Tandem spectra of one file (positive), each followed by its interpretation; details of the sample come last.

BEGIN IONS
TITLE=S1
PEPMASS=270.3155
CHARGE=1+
270.3141 100 C18H40N+ precursor
268.2574 4
242.1489 2
228.1114 2
205.9284 2
85.1002 14 C6H13+
END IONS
The ion is C18H40N+. Observed at 9.1 min.

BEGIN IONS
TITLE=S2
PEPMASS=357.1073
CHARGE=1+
357.1078 100 C18H17N2O6+ precursor
341.1020 2
340.1010 13
339.0965 79 C18H15N2O5+ (H2O lost)
322.0901 12
321.0863 64 C18H13N2O4+ (2 H2O lost)
295.1046 2
293.0903 13 C17H13N2O3+ (CH2O2 + H2O lost)
278.1034 2
277.0967 8 C17H13N2O2+ (CH4O4 lost)
265.0978 3
265.0588 4 C15H9N2O3+ (C3H8O3 lost)
262.0709 3
237.1014 2
196.0391 2
193.0744 2
192.0659 2
181.0761 2
END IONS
C18H17N2O6+; most likely C18H16N2O6 as [M+H]+. No structure assigned. Observed at 2.6 min.
Ranked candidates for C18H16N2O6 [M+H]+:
minocromil, CCCc1c2nc(C(=O)O)cc(NC)c2cc2c(=O)cc(C(=O)O)oc12, p=0.06
CC1(C)C=Cc2cc(-c3c(C(=O)O)c(N)[nH]c(=O)c3C(=O)O)ccc2O1, p=0.03
CCCCc1cc2c(=O)cc(C(=O)O)[nH]c2c2c(=O)cc(C(=O)O)[nH]c12, p=0.03
something else, p=0.88

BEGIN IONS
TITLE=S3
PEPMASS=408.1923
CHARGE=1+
408.1922 100 C20H27FN3O5+ precursor
391.1192 3
363.1608 8
319.1353 4 C18H20FO4+ (C2H7N3O lost)
305.1537 4 C18H22FO3+
275.1098 5 C19H14FN+•
187.0558 3 C12H8FO+
END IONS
Formula C20H26FN3O5 ([M+H]+), rings plus double bonds: 9. No structure assigned. Observed at 2.5 min.

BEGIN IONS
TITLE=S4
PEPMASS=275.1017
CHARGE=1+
275.1019 100 C14H15N2O4+ precursor
258.0939 9
257.0919 53 C14H13N2O3+ (H2O lost)
230.0957 1
229.0965 10 C13H13N2O2+ (CH2O2 lost)
214.0741 1
213.1040 3
201.1008 5 C12H13N2O+ (C2H2O3 lost)
186.0902 2 C12H12NO+ (C2H3NO3 lost)
185.0731 1
184.0716 1
122.0588 3
97.0653 1
END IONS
C14H15N2O4+; most likely C14H14N2O4 as [M+H]+. No structure assigned. Observed at 3.8 min.

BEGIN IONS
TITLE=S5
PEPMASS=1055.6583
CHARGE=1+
1055.6561 12 C62H91N2O12+ precursor
997.3759 4
530.3311 4
529.3383 26
528.3329 82
526.3175 4
512.3362 6 C31H46NO5+
511.3238 13
510.3252 26 C24H48NO10+
494.3193 7
493.3099 32
493.2459 5 C32H33N2O3+
492.3091 100 C31H42NO4+
339.2655 16
322.2603 3
218.1959 3
215.1801 4 C16H23+
177.1225 7
END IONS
The ion is C62H91N2O12+. Observed at 5.5 min.

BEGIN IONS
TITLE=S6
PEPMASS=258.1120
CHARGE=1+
258.1119 100 C15H16NO3+ precursor
241.1049 15
240.1010 96 C15H14NO2+ (H2O lost)
213.1109 3
212.1062 10 C14H14NO+ (CH2O2 lost)
197.1157 7
196.1128 10 C14H14N+ (CH2O3 lost)
184.1106 2
180.0817 2
169.0885 2
168.0795 8 C12H10N+ (C3H6O3 lost)
166.0659 3
145.0881 3
110.0685 2
END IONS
C15H16NO3+; most likely C15H15NO3 as [M+H]+. No structure assigned. Observed at 2.3 min.

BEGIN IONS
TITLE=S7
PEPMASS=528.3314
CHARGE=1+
528.3315 15 C31H46NO6+ precursor
511.3251 11 C31H45NO5+•
510.3185 27 C31H44NO5+ (H2O lost)
509.3142 12 C31H43NO5+•
508.3046 16
494.3178 7
493.3159 28
492.3104 100 C31H42NO4+ (2 H2O lost)
490.2968 7
340.2687 6
339.2667 13 C24H35O+
337.2521 8 C24H33O+
321.2558 5 C24H33+
236.0911 8 C12H14NO4+
218.0820 4 C12H12NO3+
215.1788 6 C16H23+
213.1622 5 C16H21+
121.1004 4
END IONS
The ion is C31H46NO6+. Observed at 5.5 min.

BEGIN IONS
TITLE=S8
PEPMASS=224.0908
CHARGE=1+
224.0901 100 C11H14NO4+ precursor
208.0853 2
207.1011 1
206.0800 35 C11H12NO3+ (H2O lost)
205.9183 1
199.9819 1
199.1216 1
191.1077 2
180.0980 2
167.0979 1
161.0811 1
155.0532 2
154.0498 3 C7H8NO3+ (C4H6O lost)
144.0215 1
137.0427 3
136.0387 39 C7H6NO2+ (C4H8O2 lost)
110.0599 4 C6H8NO+
108.0421 3
END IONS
C11H14NO4+; most likely C11H13NO4 as [M+H]+. No structure assigned. Observed at 3.0 min.
Ranked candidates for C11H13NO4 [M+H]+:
5-(butanoylamino)-2-hydroxybenzoic acid, CCCC(=O)Nc1ccc(O)c(C(=O)O)c1, p=0.47
2-hydroxy-5-(2-methylpropanoylamino)benzoic acid, CC(C)C(=O)Nc1ccc(O)c(C(=O)O)c1, p=0.07
something else, p=0.46

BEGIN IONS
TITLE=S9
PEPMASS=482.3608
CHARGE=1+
482.3602 100 C24H53NO6P+ precursor
480.3431 8
480.2653 3
479.2616 2
466.3293 1
448.3190 3
339.2866 1
227.2016 1
199.1239 1
185.0765 1
184.0728 16 C5H15NO4P+
165.0913 1
146.1335 1
133.0785 2
124.9995 5 C2H6O4P+
105.1112 5
104.1065 31 C5H14NO+
86.0960 3 C5H12N+
END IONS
[M+H]+ of C24H52NO6P. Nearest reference: LPC O-16:0; the fit is partial. The spectrum gives chain length, not branching or attachment site. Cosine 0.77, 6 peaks. Observed at 6.0 min.

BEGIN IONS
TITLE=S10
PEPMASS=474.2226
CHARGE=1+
474.2220 9 C24H32N3O7+ precursor
472.2088 3
335.1138 4 C17H19O7+
319.1130 4
318.1149 22
317.1129 100 C16H17N2O5+
300.1036 7
299.1018 49 C16H15N2O4+
281.0932 9 C16H13N2O3+
253.0980 3
240.0903 2
225.0998 3
182.0788 4
138.0892 3
133.0842 3
126.0913 3
124.0801 3
89.0584 2
END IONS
The ion is C24H32N3O7+. Observed at 3.1 min.

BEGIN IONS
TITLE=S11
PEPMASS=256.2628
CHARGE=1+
256.2632 100 C16H34NO+ precursor
232.8805 2
231.9018 2
213.1098 3
187.1187 2
97.0902 2
84.0809 12 C5H10N+
83.0855 3 C6H11+
END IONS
The ion is C16H34NO+. Observed at 7.8 min.

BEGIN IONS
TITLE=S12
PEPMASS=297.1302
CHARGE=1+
297.1316 100 C13H22NaO6+ precursor
295.3153 1
295.1432 4
293.1798 1
287.1357 1
273.0726 1
256.8994 1
238.1111 2
237.1501 2
237.1084 11 C11H18NaO4+ (C2H4O2 lost)
215.1249 5 C9H20NaO4+ (C4H2O2 lost)
215.0384 1
156.1032 1
137.1141 1
131.1062 1 C7H15O2+
128.0644 1
96.0891 1
95.0829 5
END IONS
The ion is C13H22NaO6+. Observed at 4.3 min.

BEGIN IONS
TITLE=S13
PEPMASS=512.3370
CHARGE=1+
512.3373 4 C31H46NO5+ precursor
509.3696 3
495.3296 9
494.3261 32 C31H44NO4+ (H2O lost)
341.2828 5 C24H37O+
323.2736 3
236.0907 3
229.2064 3
228.2032 24
227.2000 100 C14H27O2+
135.1156 2
133.0856 3
89.0597 4
END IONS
C31H46NO5+; most likely C31H45NO5 as [M+H]+. No structure assigned. Likely class: Steroids and steroid derivatives. Observed at 6.3 min.
Ranked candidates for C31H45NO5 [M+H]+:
CC(CCC(=O)Nc1ccc(O)c(C(=O)O)c1)C1CCC2C3CCC4CC(O)CCC4(C)C3CCC12C (in silico), p=0.12
something else, p=0.88

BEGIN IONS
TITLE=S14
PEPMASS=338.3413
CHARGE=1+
338.3406 100 C22H44NO+ precursor
322.3151 3
321.3155 21 C22H41O+ (NH3 lost)
304.3070 4
303.3073 8
254.2500 4
212.2008 4 C13H26NO+
170.1541 3 C10H20NO+
153.1287 3
135.1154 5
128.1076 4 C7H14NO+
114.0913 3 C6H12NO+
111.1166 3 C8H15+
97.1007 5 C7H13+
97.0638 3 C6H9O+
95.0849 3 C7H11+
83.0855 6 C6H11+
81.0706 4 C6H9+
END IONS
C22H44NO+; most likely C22H43NO as [M+H]+. No structure assigned. Observed at 8.3 min.

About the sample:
Sample origin: Homo sapiens
Acquired on: maXis impact HD
This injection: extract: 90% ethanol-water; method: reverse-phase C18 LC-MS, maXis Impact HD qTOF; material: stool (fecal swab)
Dataset: American Gut Phase 1 - Metabolomics
